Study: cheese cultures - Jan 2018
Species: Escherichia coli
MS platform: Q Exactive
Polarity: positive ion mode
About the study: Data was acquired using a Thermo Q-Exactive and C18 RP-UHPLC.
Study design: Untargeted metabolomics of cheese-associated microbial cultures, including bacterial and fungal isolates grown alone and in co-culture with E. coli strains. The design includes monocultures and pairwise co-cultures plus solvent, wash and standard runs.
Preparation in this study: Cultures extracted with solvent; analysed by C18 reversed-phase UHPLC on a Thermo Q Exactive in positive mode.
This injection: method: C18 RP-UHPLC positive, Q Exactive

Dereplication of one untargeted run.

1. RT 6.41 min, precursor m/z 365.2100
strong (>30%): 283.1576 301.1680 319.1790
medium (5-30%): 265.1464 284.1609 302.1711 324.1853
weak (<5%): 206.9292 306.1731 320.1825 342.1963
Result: Unassigned.

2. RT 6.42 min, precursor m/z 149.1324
strong (>30%): 81.0701 [C6H9+ (loss of C5H8)] 93.0699 [C7H9+ (loss of C4H8)] 107.0856 [C8H11+ (loss of C3H6)] 121.1011 [C9H13+ (loss of C2H4)] 149.1325 [precursor]
medium (5-30%): 56.0499 67.0546 [C5H7+ (loss of C6H10)] 79.0545 [C6H7+ (loss of C5H10)] 91.0543 [C7H7+ (loss of C4H10)] 104.0527 108.0553 109.0759 110.0837 121.0284 133.0320
weak (<5%): 69.0702 [C5H9+ (loss of C6H8)] 86.0257 95.0857 [C7H11+ (loss of C4H6)]
Result: Composition C11H17+; not identified further.

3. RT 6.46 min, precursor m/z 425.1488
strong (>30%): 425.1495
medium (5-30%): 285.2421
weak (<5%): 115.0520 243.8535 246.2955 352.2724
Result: No annotation.

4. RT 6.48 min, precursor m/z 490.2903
strong (>30%): 104.1070 [C5H14NO+] 431.2167 [C19H37NaO7P+ (loss of C3H9N)]
medium (5-30%): 86.0964 [C5H12N+] 146.9818 [C2H5NaO4P+] 285.2427 [C17H33O3+] 490.2894 [precursor]
weak (<5%): 71.0857 95.0855 105.1103 432.2217
Result: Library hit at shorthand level: LPC 14:0 | C22H46NO7P | [M+Na]+. The spectrum gives chain length, not branching or attachment site. (lysophosphatidylcholine)

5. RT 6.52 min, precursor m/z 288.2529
strong (>30%): 88.0757 [C4H10NO+] 106.0863 [C4H12NO2+ (loss of C12H22O)]
medium (5-30%): 70.0654 [C4H8N+] 90.9768 227.2006 [C14H27O2+ (loss of C2H7NO)] 288.2531 [precursor]
weak (<5%): 57.0341 57.0704 [C4H9+] 71.0859 [C5H11+] 81.0700 [C6H9+] 84.9596 95.0855 [C7H11+ (loss of C9H23NO3)] 148.1120 224.8973 228.2039 242.9071 270.2424 [C16H32NO2+ (loss of H2O)]
Result: Neutral formula C16H33NO3 ([M+H]+); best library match Lauryl diethanolamide, SMILES CCCCCCCCCCCC(=O)N(CCO)CCO. The spectrum does not place double bonds or branches. (Lipids and lipid-like molecules > Fatty Acyls)

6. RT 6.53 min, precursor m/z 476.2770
strong (>30%): 62.0605 [C2H8NO+] 335.2578 [C21H35O3+ (loss of C2H8NO4P)]
medium (5-30%): 67.0547 [C5H7+] 79.0546 [C6H7+] 81.0700 [C6H9+] 93.0699 [C7H9+] 95.0855 [C7H11+] 105.0697 [C8H9+] 107.0855 [C8H11+] 109.1013 [C8H13+] 119.0858 [C9H11+] 121.1010 [C9H13+] 133.1015 [C10H13+] 261.2211 [C18H29O+] 304.2644 [C20H34NO+ (loss of C3H9O6P)] 336.2616
weak (<5%): 69.0702 147.1170
Result: [M+H]+ of LPE 18:3, C23H42NO7P (rule-based lipid annotation).

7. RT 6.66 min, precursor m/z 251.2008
strong (>30%): 67.0546 [C5H7+ (loss of C11H20O2)] 81.0701 [C6H9+ (loss of C10H18O2)] 93.0699 [C7H9+ (loss of C9H18O2)] 95.0855 [C7H11+ (loss of C9H16O2)] 109.1013 [C8H13+ (loss of C8H14O2)] 121.1011 [C9H13+ (loss of C7H14O2)] 123.1169 [C9H15+ (loss of C7H12O2)] 135.1169 [C10H15+ (loss of C6H12O2)] 251.2005 [precursor]
medium (5-30%): 57.0704 [C4H9+ (loss of C12H18O2)] 69.0702 [C5H9+ (loss of C11H18O2)] 107.0855 [C8H11+ (loss of C8H16O2)] 119.0856 [C9H11+ (loss of C7H16O2)] 137.1324 [C10H17+ (loss of C6H10O2)] 149.0962 [C10H13O+ (loss of C6H14O)] 163.1117 [C11H15O+ (loss of C5H12O)] 215.1807 233.1900 [C16H25O+ (loss of H2O)]
Result: Composition C16H27O2+; not identified further. Class: Fatty Acyls.

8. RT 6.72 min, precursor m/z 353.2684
strong (>30%): 67.0546 [C5H7+] 81.0700 [C6H9+] 93.0699 [C7H9+] 95.0855 [C7H11+] 103.0753 [C5H11O2+] 107.0856 [C8H11+] 109.1012 [C8H13+] 121.1012 [C9H13+] 135.1169 [C10H15+] 149.1328 [C11H17+] 261.2208 [C18H29O+ (loss of C3H8O3)]
medium (5-30%): 79.0545 [C6H7+] 123.1168 [C9H15+] 128.0702 159.1169 [C12H15+ (loss of C9H22O4)] 173.1321 [C13H17+ (loss of C8H20O4)] 243.2105 [C18H27+ (loss of C3H10O4)] 353.2699 [precursor]
Result: [M+H]+ of MG 18:3, C21H36O4.
